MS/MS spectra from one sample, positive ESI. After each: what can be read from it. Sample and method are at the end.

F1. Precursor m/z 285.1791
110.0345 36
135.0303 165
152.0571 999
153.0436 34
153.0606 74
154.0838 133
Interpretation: Composition C12H26N2NaO4+; not identified further. Another ion of the same compound would help confirm this. Estimated probability 0.94. It comes off at 0.4 min.
Assigned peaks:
154.0838 C6H13NNaO2+

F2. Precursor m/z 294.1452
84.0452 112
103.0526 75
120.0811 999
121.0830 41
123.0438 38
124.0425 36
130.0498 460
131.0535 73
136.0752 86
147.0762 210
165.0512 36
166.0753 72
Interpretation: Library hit: Phe-Gln; C14H19N3O4; [M+H]+; NC(=O)CCC(NC(=O)C(N)Cc1ccccc1)C(=O)O. Regioisomers cannot be ruled out by MS2. (Organic acids and derivatives > Carboxylic acids and derivatives). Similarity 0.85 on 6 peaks. It comes off at 0.5 min.
Assigned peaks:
84.0452 C4H6NO+
120.0811 C8H10N+ phenylalanine immonium
130.0498 C5H8NO3+
136.0752 C8H10NO+
147.0762 C5H11N2O3+

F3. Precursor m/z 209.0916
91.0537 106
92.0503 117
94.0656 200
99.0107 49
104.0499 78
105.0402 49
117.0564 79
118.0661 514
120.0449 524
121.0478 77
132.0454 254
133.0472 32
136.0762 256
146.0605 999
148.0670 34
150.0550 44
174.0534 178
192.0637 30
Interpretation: Neutral formula C10H12N2O3 ([M+H]+); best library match Kynurenine, SMILES Nc1ccccc1C(=O)CC(N)C(=O)O. Compound class: Organic oxygen compounds / Organooxygen compounds. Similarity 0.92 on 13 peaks. It comes off at 0.6 min.
Assigned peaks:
91.0537 C7H7+
92.0503 C6H6N+
94.0656 C6H8N+
104.0499 C7H6N+
118.0661 C8H8N+ loss of C2H5NO3
120.0449 C7H6NO+ loss of C3H7NO2
132.0454 C8H6NO+ loss of C2H7NO2
136.0762 C8H10NO+ loss of C2H3NO2
146.0605 C9H8NO+ loss of CH5NO2
150.0550 C8H8NO2+ loss of C2H5NO

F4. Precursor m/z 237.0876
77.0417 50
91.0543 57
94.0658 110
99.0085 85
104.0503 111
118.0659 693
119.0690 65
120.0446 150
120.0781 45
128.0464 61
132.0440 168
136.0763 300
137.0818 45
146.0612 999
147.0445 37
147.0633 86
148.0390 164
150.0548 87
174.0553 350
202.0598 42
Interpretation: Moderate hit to Formylkynurenine, NC(CC(=O)c1ccccc1NC=O)C(=O)O; C11H12N2O4 as [M+H]+. The formula is firmer than the structure. Compound class: Organooxygen compounds. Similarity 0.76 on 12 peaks. It comes off at 0.6 min.
Assigned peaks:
91.0543 C7H7+
94.0658 C6H8N+
99.0085 C4H3O3+
104.0503 C7H6N+
118.0659 C8H8N+
120.0446 C7H6NO+
132.0440 C8H6NO+
136.0763 C8H10NO+
146.0612 C9H8NO+ loss of C2H5NO3
148.0390 C8H6NO2+ loss of C3H7NO2
150.0548 C8H8NO2+ loss of C3H5NO2
174.0553 C10H8NO2+ loss of CH5NO2

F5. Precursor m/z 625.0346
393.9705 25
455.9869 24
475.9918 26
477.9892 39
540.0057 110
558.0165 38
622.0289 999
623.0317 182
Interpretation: No confident match or formula. It comes off at 1.1 min.

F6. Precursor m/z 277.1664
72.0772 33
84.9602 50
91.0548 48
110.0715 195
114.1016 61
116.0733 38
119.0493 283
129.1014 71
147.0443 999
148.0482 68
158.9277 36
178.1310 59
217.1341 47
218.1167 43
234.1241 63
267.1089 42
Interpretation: C14H20N4O2, [M+H]+: Coumaroyl agmatine or an isomer (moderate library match). NC(N)=NCCCCNC(=O)C=Cc1ccc(O)cc1. Class: Phenylpropanoids and polyketides > Cinnamic acids and derivatives. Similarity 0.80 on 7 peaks. It comes off at 2.3 min.
Assigned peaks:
91.0548 C7H7+
119.0493 C8H7O+
147.0443 C9H7O2+
217.1341 C13H17N2O+ loss of CH4N2O

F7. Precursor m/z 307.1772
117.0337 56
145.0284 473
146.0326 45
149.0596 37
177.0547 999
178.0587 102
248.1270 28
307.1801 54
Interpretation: C15H22N4O3, seen as [M+H]+. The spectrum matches Feruloyl agmatine, COc1cc(C=CC(=O)NCCCCN=C(N)N)ccc1O (MSI level 2). Class: Phenylpropanoids and polyketides / Cinnamic acids and derivatives. It comes off at 2.9 min.
Assigned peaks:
117.0337 C8H5O+
145.0284 C9H5O2+
149.0596 C9H9O2+
177.0547 C10H9O3+ feruloyl acylium
307.1801 C15H23N4O3+ (precursor)

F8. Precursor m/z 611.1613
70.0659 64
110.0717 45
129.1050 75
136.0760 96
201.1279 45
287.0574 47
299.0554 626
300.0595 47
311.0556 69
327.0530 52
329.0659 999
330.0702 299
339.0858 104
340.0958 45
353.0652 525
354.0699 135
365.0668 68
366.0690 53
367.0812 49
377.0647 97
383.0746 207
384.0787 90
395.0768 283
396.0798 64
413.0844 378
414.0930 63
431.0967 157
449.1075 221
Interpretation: Composition C27H31O16+; not identified further. Likely class: Flavonoids. Estimated probability 1.00. It comes off at 3.1 min.
Assigned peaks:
201.1279 C14H17O+
299.0554 C16H11O6+
311.0556 C17H11O6+
329.0659 C17H13O7+
353.0652 C19H13O7+
367.0812 C20H15O7+
431.0967 C21H19O10+
449.1075 C21H21O11+

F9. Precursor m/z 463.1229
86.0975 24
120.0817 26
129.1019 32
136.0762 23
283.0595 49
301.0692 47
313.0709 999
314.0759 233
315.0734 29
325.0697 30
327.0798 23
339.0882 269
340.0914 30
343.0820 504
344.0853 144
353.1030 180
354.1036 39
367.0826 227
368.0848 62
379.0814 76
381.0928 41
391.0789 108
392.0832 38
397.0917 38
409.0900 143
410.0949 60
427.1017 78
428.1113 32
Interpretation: Composition C22H23O11+; not identified further. Likely class: Flavonoids. Estimated probability 1.00. It comes off at 3.3 min.
Assigned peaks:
313.0709 C17H13O6+
339.0882 C19H15O6+
343.0820 C18H15O7+
353.1030 C20H17O6+
367.0826 C20H15O7+ loss of C2H8O4
379.0814 C21H15O7+ loss of CH8O4

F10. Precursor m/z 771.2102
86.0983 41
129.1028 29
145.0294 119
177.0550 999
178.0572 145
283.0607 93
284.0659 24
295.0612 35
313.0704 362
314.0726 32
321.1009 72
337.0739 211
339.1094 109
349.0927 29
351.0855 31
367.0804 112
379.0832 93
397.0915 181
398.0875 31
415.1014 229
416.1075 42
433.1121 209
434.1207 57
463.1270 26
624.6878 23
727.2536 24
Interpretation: Composition C37H39O18+; not identified further. Likely class: Flavonoids. Estimated probability 1.00. It comes off at 3.6 min.
Assigned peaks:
145.0294 C9H5O2+
177.0550 C10H9O3+
283.0607 C16H11O5+
313.0704 C17H13O6+
339.1094 C16H19O8+
379.0832 C21H15O7+
397.0915 C21H17O8+

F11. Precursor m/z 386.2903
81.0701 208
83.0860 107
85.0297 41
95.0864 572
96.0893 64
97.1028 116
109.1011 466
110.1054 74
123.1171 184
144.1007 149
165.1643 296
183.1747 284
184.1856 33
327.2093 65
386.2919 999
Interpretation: Composition C21H40NO5+; not identified further. Estimated probability 1.00. It comes off at 5.4 min.
Assigned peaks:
81.0701 C6H9+
83.0860 C6H11+
95.0864 C7H11+
109.1011 C8H13+
123.1171 C9H15+
165.1643 C12H21+
183.1747 C12H23O+
386.2919 C21H40NO5+ (precursor)

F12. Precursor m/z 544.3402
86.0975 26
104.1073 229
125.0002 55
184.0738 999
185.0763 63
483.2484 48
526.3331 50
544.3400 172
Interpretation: Lipid: LPC 20:4 (C28H50NO7P, [M+H]+). Double-bond position and branching are not determined. It comes off at 6.4 min.
Assigned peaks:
104.1073 C5H14NO+
125.0002 C2H6O4P+
184.0738 C5H15NO4P+
526.3331 C28H49NO6P+ loss of H2O
544.3400 C28H51NO7P+ (precursor)

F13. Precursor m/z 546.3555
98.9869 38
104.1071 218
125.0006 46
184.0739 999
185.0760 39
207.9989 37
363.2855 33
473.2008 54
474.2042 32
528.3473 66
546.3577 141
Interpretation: [M+H]+ of LPC 20:3, C28H52NO7P (rule-based lipid annotation). It comes off at 6.6 min.
Assigned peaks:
104.1071 C5H14NO+
125.0006 C2H6O4P+
184.0739 C5H15NO4P+
528.3473 C28H51NO6P+ loss of H2O
546.3577 C28H53NO7P+ (precursor)

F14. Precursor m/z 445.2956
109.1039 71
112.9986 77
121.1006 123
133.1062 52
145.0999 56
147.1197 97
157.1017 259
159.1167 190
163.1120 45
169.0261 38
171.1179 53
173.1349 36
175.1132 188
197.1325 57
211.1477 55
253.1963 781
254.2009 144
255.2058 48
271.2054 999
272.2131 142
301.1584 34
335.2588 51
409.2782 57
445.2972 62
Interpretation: C27H41O5+; most likely C27H40O5 as [M+H]+. No structure assigned. Likely class: Steroids and steroid derivatives. Estimated probability 0.96. It comes off at 6.8 min.
Assigned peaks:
121.1006 C9H13+
157.1017 C12H13+
159.1167 C12H15+
163.1120 C11H15O+
171.1179 C13H15+
175.1132 C12H15O+
197.1325 C15H17+
253.1963 C19H25+
271.2054 C19H27O+
272.2131 C19H28O+•
335.2588 C21H35O3+
445.2972 C27H41O5+ (precursor)

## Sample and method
Source: Acinonyx jubatus
Mass spectrometer: maXis
Sample: health: healthy; material: feces; treatment: pre-transition diet
Study: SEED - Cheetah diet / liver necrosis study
